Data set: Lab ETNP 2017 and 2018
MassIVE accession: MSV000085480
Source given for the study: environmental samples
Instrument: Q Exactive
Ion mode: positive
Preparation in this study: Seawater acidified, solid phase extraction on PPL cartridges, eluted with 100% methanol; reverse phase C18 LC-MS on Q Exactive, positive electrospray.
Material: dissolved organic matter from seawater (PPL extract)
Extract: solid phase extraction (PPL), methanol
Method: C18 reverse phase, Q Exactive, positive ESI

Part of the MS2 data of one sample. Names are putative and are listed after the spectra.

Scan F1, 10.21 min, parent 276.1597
95.0856 = 47 "C7H11+ (loss of C9H11NO3)";
121.1013 = 41 "C9H13+ (loss of C7H9NO3)";
133.1013 = 48 "C10H13+ (loss of C6H9NO3)";
161.1336 = 90 "C12H17+ (loss of C4H5NO3)";
175.1481 = 43 "C13H19+ (loss of C3H3NO3)";
202.1229 = 66 "C13H16NO+ (loss of C3H6O2)";
235.1698 = 53;
258.1926 = 62;
259.2062 = 69;
276.1600 = 999 "C16H22NO3+ precursor"
Scan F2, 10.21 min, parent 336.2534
100.1121 = 186 "C6H14N+";
125.0233 = 65 "C6H5O3+";
153.0910 = 41 "C9H13O2+ (loss of C11H21NO)";
167.1431 = 44 "C11H19O+ (loss of C9H15NO2)";
180.1019 = 157 "C10H14NO2+ (loss of C10H20O)";
181.0859 = 281 "C10H13O3+ (loss of C10H21N)";
198.1125 = 101 "C10H16NO3+ (loss of C10H18)";
224.1282 = 68 "C12H18NO3+ (loss of C8H16)";
280.1908 = 999 "C16H26NO3+ (loss of C4H8)";
336.2537 = 442 "C20H34NO3+ precursor"
Scan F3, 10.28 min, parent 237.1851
83.0857 = 469 "C6H11+ (loss of C9H14O2)";
95.0856 = 91 "C7H11+ (loss of C8H14O2)";
121.1013 = 260 "C9H13+ (loss of C6H12O2)";
125.0598 = 367 "C7H9O2+ (loss of C8H16)";
135.1170 = 85 "C10H15+ (loss of C5H10O2)";
137.0962 = 90 "C9H13O+ (loss of C6H12O)";
139.1118 = 156 "C9H15O+ (loss of C6H10O)";
181.1225 = 999 "C11H17O2+ (loss of C4H8)";
191.1068 = 131;
237.1853 = 270 "C15H25O2+ precursor"

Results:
F1 (276.1597): Composition C16H22NO3+; not identified further. Another ion of the same compound would help confirm this.
F2 (336.2534): Ion C20H34NO3+, likely [M+H]+ of C20H33NO3; structure open.
F3 (237.1851): Ion C15H25O2+, likely [M+H]+ of C15H24O2; structure open. Class: Prenol lipids.
